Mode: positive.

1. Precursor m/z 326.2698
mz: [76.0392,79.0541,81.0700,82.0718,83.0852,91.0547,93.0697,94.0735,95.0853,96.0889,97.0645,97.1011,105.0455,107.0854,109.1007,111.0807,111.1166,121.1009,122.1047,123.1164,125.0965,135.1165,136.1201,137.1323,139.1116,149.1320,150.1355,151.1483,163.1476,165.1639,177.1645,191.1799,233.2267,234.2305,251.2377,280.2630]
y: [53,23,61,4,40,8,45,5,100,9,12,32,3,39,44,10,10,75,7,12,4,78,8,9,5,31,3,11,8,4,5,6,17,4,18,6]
assignment: ["C2H6NO2+","C6H7+","C6H9+",null,"C6H11+","C7H7+","C7H9+",null,"C7H11+",null,"C6H9O+","C7H13+",null,"C8H11+","C8H13+","C7H11O+","C8H15+","C9H13+",null,"C9H15+","C8H13O+","C10H15+",null,"C10H17+","C9H15O+","C11H17+",null,"C11H19+","C12H19+","C12H21+",null,"C14H23+","C17H29+ (C2H7NO3 lost)",null,"C17H31O+ (C2H5NO2 lost)","C18H34NO+ (CH2O2 lost)"]
Identity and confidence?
Composition C19H36NO3+; not identified further. Likely class: Carboxylic acids and derivatives. Possibly formed in the source. (p = 1.00). RT 7.9 min.

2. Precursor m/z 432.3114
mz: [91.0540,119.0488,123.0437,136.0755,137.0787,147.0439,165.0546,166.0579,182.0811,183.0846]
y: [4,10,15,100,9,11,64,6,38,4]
assignment: ["C7H7+","C8H7O+","C7H7O2+","C8H10NO+",null,"C9H7O2+","C9H9O3+",null,"C9H12NO3+",null]
Which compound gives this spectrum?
Composition C26H42NO4+; not identified further. Likely class: Carboxylic acids and derivatives. (p = 1.00). RT 8.0 min.

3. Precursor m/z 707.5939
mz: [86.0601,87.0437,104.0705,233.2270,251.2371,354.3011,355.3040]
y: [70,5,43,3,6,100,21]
assignment: ["C4H8NO+","C4H7O2+","C4H10NO2+",null,"C17H31O+","C21H40NO3+",null]
What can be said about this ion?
Composition C42H79N2O6+; not identified further. (p = 0.99). RT 8.0 min.

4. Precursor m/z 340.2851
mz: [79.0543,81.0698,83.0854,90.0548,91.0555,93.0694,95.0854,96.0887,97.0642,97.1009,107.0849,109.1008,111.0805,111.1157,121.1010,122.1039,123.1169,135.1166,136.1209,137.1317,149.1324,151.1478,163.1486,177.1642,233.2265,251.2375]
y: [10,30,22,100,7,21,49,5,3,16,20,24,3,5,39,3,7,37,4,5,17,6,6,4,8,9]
assignment: ["C6H7+","C6H9+","C6H11+","C3H8NO2+",null,"C7H9+","C7H11+",null,null,"C7H13+","C8H11+","C8H13+",null,"C8H15+","C9H13+",null,"C9H15+","C10H15+",null,"C10H17+","C11H17+","C11H19+","C12H19+",null,"C17H29+","C17H31O+ (C3H7NO2 lost)"]
Annotation?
Composition C20H38NO3+; not identified further. Possibly formed in the source. (p = 1.00). RT 8.1 min.

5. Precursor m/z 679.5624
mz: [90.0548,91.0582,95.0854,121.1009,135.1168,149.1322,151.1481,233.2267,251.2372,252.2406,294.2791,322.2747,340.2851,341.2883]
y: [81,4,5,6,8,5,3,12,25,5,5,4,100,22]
assignment: ["C3H8NO2+",null,"C7H11+","C9H13+","C10H15+","C11H17+",null,"C17H29+","C17H31O+",null,"C19H36NO+",null,"C20H38NO3+",null]
What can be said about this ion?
Composition C40H75N2O6+; not identified further. (p = 0.97). RT 8.1 min.

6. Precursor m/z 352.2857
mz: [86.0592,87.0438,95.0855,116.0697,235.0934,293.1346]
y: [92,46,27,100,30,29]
assignment: ["C4H8NO+","C4H7O2+","C7H11+","C5H10NO2+",null,null]
What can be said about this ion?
Composition C21H38NO3+; not identified further. (p = 0.96). RT 8.2 min.

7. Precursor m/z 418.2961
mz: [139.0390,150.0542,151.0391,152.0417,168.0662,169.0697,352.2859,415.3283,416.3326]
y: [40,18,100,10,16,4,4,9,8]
assignment: ["C7H7O3+","C8H8NO2+","C8H7O3+",null,"C8H10NO3+",null,null,null,null]
What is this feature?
Composition C25H40NO4+; not identified further. (p = 0.91). RT 8.3 min.

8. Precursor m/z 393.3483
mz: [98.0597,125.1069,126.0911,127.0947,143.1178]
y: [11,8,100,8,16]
assignment: ["C5H8NO+","C7H13N2+","C7H12NO+",null,"C7H15N2O+"]
Which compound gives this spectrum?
Ion C24H45N2O2+, likely [M+H]+ of C24H44N2O2; structure open. (p = 0.70). RT 8.3 min.

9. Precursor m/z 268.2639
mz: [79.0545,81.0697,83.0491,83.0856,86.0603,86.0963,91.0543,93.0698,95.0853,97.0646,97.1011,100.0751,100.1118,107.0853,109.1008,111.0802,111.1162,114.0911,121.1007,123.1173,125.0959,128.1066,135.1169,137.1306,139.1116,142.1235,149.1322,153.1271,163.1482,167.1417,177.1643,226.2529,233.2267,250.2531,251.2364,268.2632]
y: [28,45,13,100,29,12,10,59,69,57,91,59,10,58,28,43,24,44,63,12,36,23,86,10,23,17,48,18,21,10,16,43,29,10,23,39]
assignment: ["C6H7+","C6H9+","C5H7O+","C6H11+","C4H8NO+","C5H12N+","C7H7+","C7H9+","C7H11+","C6H9O+","C7H13+","C5H10NO+","C6H14N+","C8H11+","C8H13+","C7H11O+","C8H15+","C6H12NO+","C9H13+","C9H15+","C8H13O+","C7H14NO+","C10H15+",null,"C9H15O+",null,null,"C10H17O+",null,null,null,"C15H32N+ (C2H2O lost)","C17H29+ (H2O + NH3 lost)","C17H32N+ (H2O lost)","C17H31O+ (NH3 lost)","C17H34NO+ (precursor)"]
Best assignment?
Composition C17H34NO+; not identified further. (p = 1.00). RT 8.3 min.

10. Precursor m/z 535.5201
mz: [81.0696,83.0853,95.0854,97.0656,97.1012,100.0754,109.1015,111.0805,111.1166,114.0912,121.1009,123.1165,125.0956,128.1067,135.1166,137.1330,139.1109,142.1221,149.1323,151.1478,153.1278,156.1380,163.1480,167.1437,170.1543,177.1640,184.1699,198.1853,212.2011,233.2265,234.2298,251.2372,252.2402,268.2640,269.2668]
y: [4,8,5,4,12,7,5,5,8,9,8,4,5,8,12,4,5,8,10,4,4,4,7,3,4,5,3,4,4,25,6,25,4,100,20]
assignment: [null,"C6H11+","C7H11+","C6H9O+","C7H13+","C5H10NO+","C8H13+","C7H11O+","C8H15+","C6H12NO+","C9H13+",null,"C8H13O+","C7H14NO+","C10H15+",null,"C9H15O+","C8H16NO+","C11H17+",null,null,"C9H18NO+","C12H19+",null,null,"C13H21+",null,null,null,"C17H29+",null,"C17H31O+",null,"C17H34NO+",null]
What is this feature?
Composition C34H67N2O2+; not identified further. (p = 0.94). RT 8.3 min.

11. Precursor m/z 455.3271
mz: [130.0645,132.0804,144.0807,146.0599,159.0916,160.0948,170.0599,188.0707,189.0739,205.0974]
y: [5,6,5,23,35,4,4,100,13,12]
assignment: ["C9H8N+","C9H10N+","C10H10N+","C9H8NO+","C10H11N2+",null,null,"C11H10NO2+",null,"C11H13N2O2+"]
Best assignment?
Composition C28H43N2O3+; not identified further. (p = 1.00). RT 8.4 min.

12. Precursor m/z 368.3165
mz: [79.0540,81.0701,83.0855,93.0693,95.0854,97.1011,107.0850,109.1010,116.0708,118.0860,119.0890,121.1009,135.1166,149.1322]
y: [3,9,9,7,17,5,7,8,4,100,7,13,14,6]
assignment: [null,"C6H9+","C6H11+","C7H9+","C7H11+","C7H13+","C8H11+","C8H13+","C5H10NO2+","C5H12NO2+",null,"C9H13+","C10H15+","C11H17+"]
Identity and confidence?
Composition C22H42NO3+; not identified further. Likely class: Carboxylic acids and derivatives. (p = 1.00). RT 8.5 min.

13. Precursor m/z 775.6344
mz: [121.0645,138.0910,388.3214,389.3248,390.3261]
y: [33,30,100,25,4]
assignment: ["C8H9O+","C8H12NO+","C25H42NO2+",null,null]
What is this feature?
Composition C50H83N2O4+; not identified further. (p = 0.96). RT 8.6 min.

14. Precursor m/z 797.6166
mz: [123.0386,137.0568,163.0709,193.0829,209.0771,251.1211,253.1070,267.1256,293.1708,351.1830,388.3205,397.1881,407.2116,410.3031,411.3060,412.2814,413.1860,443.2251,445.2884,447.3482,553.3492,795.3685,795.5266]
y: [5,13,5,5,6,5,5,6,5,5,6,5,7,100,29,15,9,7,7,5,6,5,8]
assignment: [null,"C6H10NaO2+","C5H11N2O4+","C9H14NaO3+","C9H14NaO4+",null,null,null,"C15H26NaO4+",null,"C25H42NO2+",null,null,null,null,"C24H39NNaO3+",null,null,null,null,null,null,null]
Identity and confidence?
Composition C50H82N2NaO4+; not identified further. Another ion of the same compound would help confirm this. (p = 0.94). RT 8.6 min.

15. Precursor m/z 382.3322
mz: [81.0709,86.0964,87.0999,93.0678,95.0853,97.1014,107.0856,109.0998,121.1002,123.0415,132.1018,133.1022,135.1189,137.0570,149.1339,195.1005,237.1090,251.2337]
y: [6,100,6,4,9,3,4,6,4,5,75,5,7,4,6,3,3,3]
assignment: [null,"C5H12N+",null,null,"C7H11+",null,"C8H11+",null,null,null,"C6H14NO2+",null,null,null,null,null,null,null]
Which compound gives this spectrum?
Composition C23H44NO3+; not identified further. Likely class: Carboxylic acids and derivatives. (p = 1.00). RT 8.6 min.

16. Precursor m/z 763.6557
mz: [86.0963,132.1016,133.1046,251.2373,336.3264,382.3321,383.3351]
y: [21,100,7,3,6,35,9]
assignment: ["C5H12N+","C6H14NO2+",null,null,"C22H42NO+","C23H44NO3+",null]
Best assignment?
Composition C46H87N2O6+; not identified further. Likely class: Carboxylic acids and derivatives. (p = 0.99). RT 8.7 min.

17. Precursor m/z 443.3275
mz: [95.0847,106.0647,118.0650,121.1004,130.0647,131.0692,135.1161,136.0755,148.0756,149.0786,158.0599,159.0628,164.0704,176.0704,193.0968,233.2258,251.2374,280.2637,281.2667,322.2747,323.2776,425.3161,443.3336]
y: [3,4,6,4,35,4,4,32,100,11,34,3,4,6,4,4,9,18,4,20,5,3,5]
assignment: [null,"C7H8N+","C8H8N+",null,"C9H8N+",null,"C10H15+","C8H10NO+","C9H10NO+",null,"C10H8NO+",null,null,"C10H10NO2+",null,"C17H29+","C17H31O+","C18H34NO+",null,"C20H36NO2+",null,null,null]
Annotation?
Ion C27H43N2O3+, likely [M+H]+ of C27H42N2O3; structure open. (p = 0.77). RT 8.7 min.

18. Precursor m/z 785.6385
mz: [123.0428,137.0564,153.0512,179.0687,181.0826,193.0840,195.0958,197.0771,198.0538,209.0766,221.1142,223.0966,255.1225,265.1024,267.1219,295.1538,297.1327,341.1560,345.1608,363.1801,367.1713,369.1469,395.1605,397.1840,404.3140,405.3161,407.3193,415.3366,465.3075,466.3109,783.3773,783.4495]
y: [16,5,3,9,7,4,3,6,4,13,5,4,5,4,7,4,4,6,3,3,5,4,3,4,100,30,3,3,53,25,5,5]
assignment: [null,null,null,null,null,null,null,null,"C12H8NO2+","C6H13N2O6+","C11H18NaO3+",null,"C13H19O5+",null,"C14H19O5+","C16H23O5+","C15H21O6+",null,null,null,null,null,null,null,null,null,null,null,null,null,null,null]
Best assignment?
Composition C46H86N2NaO6+; not identified further. Another ion of the same compound would help confirm this. (p = 0.92). RT 8.7 min.

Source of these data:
Instrument: maXis
Preparation in this study: Fatty acids chemically coupled to amines; crude mixtures analysed by LC-MS/MS on a Bruker maXis Q-ToF in positive mode, Kinetex polar C18 column, water/acetonitrile with 0.1% formic acid gradient.
Method: LC-MS/MS positive mode, maXis Q-ToF
Run type: standard
Material: synthetic N-acyl amide mixture from C17:1 fatty acid
Study: Synthetic mixtures of acyl amides
